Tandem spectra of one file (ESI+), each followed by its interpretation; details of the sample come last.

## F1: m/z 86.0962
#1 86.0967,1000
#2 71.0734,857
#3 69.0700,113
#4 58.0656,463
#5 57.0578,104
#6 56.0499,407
Composition C5H12N+; not identified further. Class: Organonitrogen compounds. Confidence 1.00. Retention 27.1 min. Collision energy 53.
Annotated peaks: 56.0499: C3H6N+ | 58.0656: C3H8N+ | 69.0700: C5H9+ | 86.0967: precursor

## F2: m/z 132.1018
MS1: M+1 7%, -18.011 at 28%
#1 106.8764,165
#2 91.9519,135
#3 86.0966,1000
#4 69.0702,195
C6H14NO2+; most likely C6H13NO2 as [M+H]+. No structure assigned. Class: Carboxylic acids and derivatives. Confidence 0.91. Retention 27.2 min. Collision energy 53.
Ranked candidates for C6H13NO2 [M+H]+: Isoleucine, CCC(C)C(N)C(=O)O, p=0.30 | Leucine, CC(C)CC(N)C(=O)O, p=0.13 | Norleucine, CCCCC(N)C(=O)O, p=0.08 | not listed, p=0.49
Annotated peaks: 69.0702: C5H9+ | 86.0966: C5H12N+

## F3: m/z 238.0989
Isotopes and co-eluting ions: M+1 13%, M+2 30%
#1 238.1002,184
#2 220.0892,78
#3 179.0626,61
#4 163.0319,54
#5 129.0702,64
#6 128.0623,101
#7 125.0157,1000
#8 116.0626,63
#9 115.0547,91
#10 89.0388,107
[M+H]+, C13H16ClNO, CNC1(c2ccccc2Cl)CCCCC1=O, Ketamine [level 2]. Compound class: Benzene and substituted derivatives. Retention 27.2 min. Collision energy 53.
Annotated peaks: 89.0388: C7H5+ | 115.0547: C9H7+ | 125.0157: C7H6Cl+ chlorobenzyl | 128.0623: C10H8+• | 129.0702: C10H9+ | 163.0319: C10H8Cl+ | 238.1002: precursor

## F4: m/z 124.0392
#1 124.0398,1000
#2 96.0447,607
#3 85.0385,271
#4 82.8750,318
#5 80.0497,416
C6H6NO2+; most likely C6H5NO2 as [M+H]+. No structure assigned. Class: Pyridines and derivatives. Confidence 0.90. Retention 27.3 min. Collision energy 53.
Ranked candidates for C6H5NO2 [M+H]+: nicotinic acid, O=C(O)c1cccnc1, p=0.48 | Isonicotinic acid, O=C(O)c1ccncc1, p=0.19 | not listed, p=0.33
Annotated peaks: 80.0497: C5H6N+ | 96.0447: C5H6NO+ | 124.0398: precursor

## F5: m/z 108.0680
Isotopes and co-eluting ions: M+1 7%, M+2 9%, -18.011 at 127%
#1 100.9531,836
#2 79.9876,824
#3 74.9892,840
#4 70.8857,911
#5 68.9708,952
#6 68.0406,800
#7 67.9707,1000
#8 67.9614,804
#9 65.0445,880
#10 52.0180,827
No confident match or formula. Retention 27.3 min. Collision energy 53.

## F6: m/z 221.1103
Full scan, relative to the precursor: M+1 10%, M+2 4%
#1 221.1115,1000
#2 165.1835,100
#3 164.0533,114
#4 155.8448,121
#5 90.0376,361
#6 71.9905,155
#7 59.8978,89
Xylazine, Cc1cccc(C)c1NC1=NCCCS1 or a close isomer (C12H16N2S, [M+H]+). Class: Benzene and substituted derivatives. Confidence 0.91. Retention 27.3 min. Collision energy 53.
Ranked candidates for C12H16N2S [M+H]+: Xylazine, Cc1cccc(C)c1NC1=NCCCS1, p=0.45 | not listed, p=0.55
Annotated peaks: 71.9905: C2H2NS+ | 90.0376: C3H8NS+ | 164.0533: C9H10NS+ | 221.1115: precursor

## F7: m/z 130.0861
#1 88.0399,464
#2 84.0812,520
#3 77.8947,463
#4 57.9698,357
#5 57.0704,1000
Composition C6H12NO2+; not identified further. Confidence 0.99. Retention 27.4 min. Collision energy 53.
Ranked candidates for C6H11NO2 [M+H]+: 4-Methyl-2-pyroolidine carboxylic acid, CC1CNC(C(=O)O)C1, p=0.12 | 1-hydroxy-4,4-dimethylpyrrolidin-3-one, CC1(C)CN(O)CC1=O, p=0.03 | not listed, p=0.85
Annotated peaks: 57.0704: C4H9+ | 84.0812: C5H10N+ | 88.0399: C3H6NO2+

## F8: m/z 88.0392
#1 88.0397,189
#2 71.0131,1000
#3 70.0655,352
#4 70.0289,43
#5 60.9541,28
Composition C3H6NO2+; not identified further. Confidence 1.00. Retention 27.5 min. Collision energy 53.
Annotated peaks: 70.0289: C3H4NO+ | 71.0131: C3H3O2+ | 88.0397: precursor

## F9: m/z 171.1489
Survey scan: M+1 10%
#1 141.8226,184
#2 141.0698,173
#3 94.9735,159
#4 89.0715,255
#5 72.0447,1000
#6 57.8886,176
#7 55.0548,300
C9H19N2O+; most likely C9H18N2O as [M+H]+. No structure assigned. Confidence 0.95. Retention 27.5 min. Collision energy 53.
Ranked candidates for C9H18N2O [M+H]+: 3-Cyclohexyl-1,1-dimethylurea, CN(C)C(=O)NC1CCCCC1, p=0.32 | N,N,4,4,6-pentamethyl-5,6-dihydro-1,3-oxazin-2-amine, CC1CC(C)(C)N=C(N(C)C)O1, p=0.05 | not listed, p=0.63
Annotated peaks: 55.0548: C4H7+ | 72.0447: C3H6NO+ | 89.0715: C3H9N2O+

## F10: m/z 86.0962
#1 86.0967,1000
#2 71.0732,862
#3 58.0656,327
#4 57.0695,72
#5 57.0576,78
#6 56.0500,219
Composition C5H12N+; not identified further. Class: Organonitrogen compounds. Confidence 1.00. Retention 27.5 min. Collision energy 53.
Annotated peaks: 56.0500: C3H6N+ | 57.0695: C4H9+ | 58.0656: C3H8N+ | 86.0967: precursor

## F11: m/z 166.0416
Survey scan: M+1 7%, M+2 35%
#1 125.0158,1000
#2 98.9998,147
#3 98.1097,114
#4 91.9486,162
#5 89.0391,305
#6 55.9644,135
Composition C9H9ClN+; not identified further. Class: Benzene and substituted derivatives. Confidence 0.99. Retention 27.5 min. Collision energy 53.
Annotated peaks: 89.0391: C7H5+ | 98.9998: C5H4Cl+ | 125.0158: C7H6Cl+

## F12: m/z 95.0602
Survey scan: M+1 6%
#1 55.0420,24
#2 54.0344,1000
Composition C5H7N2+; not identified further. Confidence 0.97. Retention 27.6 min. Collision energy 53.
Annotated peaks: 54.0344: C3H4N+

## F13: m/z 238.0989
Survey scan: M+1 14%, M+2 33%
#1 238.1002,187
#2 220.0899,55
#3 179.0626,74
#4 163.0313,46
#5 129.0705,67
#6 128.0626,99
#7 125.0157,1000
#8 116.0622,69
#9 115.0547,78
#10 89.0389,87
[M+H]+ of Ketamine (C13H16ClNO); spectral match. CNC1(c2ccccc2Cl)CCCCC1=O. Compound class: Benzenoids / Benzene and substituted derivatives. Retention 27.6 min. Collision energy 53.
Annotated peaks: 89.0389: C7H5+ | 115.0547: C9H7+ | 125.0157: C7H6Cl+ chlorobenzyl | 129.0705: C10H9+ | 163.0313: C10H8Cl+ | 238.1002: precursor

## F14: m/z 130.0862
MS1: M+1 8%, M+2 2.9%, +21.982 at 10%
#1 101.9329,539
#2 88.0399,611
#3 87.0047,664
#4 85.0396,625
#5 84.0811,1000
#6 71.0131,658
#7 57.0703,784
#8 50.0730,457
Composition C6H12NO2+; not identified further. Class: Carboxylic acids and derivatives. Confidence 1.00. Retention 27.8 min. Collision energy 53.
Annotated peaks: 57.0703: C4H9+ | 71.0131: C3H3O2+ | 84.0811: C5H10N+ | 88.0399: C3H6NO2+

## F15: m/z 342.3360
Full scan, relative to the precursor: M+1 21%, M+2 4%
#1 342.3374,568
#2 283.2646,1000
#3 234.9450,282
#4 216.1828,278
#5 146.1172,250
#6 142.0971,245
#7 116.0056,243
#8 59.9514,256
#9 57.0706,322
Composition C21H44NO2+; not identified further. Confidence 0.92. Retention 27.8 min. Collision energy 53.
Ranked candidates: hexadecanoylcholine, CCCCCCCCCCCCCCCC(=O)OCC[N+](C)(C)C as [M]+, p=0.30 | tetradecyl 7-aminoheptanoate, CCCCCCCCCCCCCCOC(=O)CCCCCCN as [M+H]+, p=0.10 | not listed, p=0.60
Annotated peaks: 57.0706: C4H9+ | 146.1172: C7H16NO2+ | 283.2646: C18H35O2+ | 342.3374: precursor

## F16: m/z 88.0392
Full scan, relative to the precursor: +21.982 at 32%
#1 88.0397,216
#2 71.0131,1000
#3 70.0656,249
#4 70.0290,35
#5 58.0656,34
Composition C3H6NO2+; not identified further. Confidence 1.00. Retention 27.9 min. Collision energy 53.
Annotated peaks: 71.0131: C3H3O2+ | 88.0397: precursor

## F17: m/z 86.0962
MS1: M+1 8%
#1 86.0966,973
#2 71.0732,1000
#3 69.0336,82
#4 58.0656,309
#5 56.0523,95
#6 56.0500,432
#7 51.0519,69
Composition C5H12N+; not identified further. Class: Organonitrogen compounds. Confidence 1.00. Retention 27.9 min. Collision energy 53.
Annotated peaks: 56.0500: C3H6N+ | 58.0656: C3H8N+ | 86.0966: precursor

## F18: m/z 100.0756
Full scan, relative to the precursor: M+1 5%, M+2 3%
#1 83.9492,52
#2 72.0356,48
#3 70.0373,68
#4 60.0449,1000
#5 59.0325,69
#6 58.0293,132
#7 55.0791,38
Composition C5H10NO+; not identified further. Confidence 1.00. Retention 27.9 min. Collision energy 53.
Annotated peaks: 58.0293: C2H4NO+ | 60.0449: C2H6NO+

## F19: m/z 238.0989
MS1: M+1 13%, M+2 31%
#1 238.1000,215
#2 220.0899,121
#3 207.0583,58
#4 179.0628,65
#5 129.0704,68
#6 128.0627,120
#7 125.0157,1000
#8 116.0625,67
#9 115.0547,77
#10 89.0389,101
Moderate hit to Ketamine, CNC1(c2ccccc2Cl)CCCCC1=O; C13H16ClNO as [M+H]+. The formula is firmer than the structure. Compound class: Benzene and substituted derivatives. Retention 28.0 min. Collision energy 53.
Annotated peaks: 89.0389: C7H5+ | 115.0547: C9H7+ | 125.0157: C7H6Cl+ | 128.0627: C10H8+• | 129.0704: C10H9+ | 238.1000: precursor

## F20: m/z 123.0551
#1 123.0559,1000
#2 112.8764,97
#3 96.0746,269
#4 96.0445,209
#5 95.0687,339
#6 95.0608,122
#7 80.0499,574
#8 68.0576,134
C6H6N2O, seen as [M+H]+; assigned to Nicotinamide, NC(=O)c1cccnc1. Class: Pyridines and derivatives. Confidence 0.92. Retention 28.0 min. Collision energy 53.
Ranked candidates for C6H6N2O [M+H]+: Nicotinamide, NC(=O)c1cccnc1, p=0.92 | not listed, p=0.08
Annotated peaks: 80.0499: C5H6N+ | 95.0608: C5H7N2+ | 96.0445: C5H6NO+ | 123.0559: precursor

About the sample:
Organism or sample type: Rattus norvegicus
Mass spectrometer: Thermo Q Exactive Orbitrap
Preparation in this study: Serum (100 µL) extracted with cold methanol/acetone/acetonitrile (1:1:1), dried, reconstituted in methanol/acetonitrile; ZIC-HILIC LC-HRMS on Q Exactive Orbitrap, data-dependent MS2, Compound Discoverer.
Treatment: vehicle (saline)
Material: serum
Health: control (group housed)
Time: 3 weeks treatment
Sample: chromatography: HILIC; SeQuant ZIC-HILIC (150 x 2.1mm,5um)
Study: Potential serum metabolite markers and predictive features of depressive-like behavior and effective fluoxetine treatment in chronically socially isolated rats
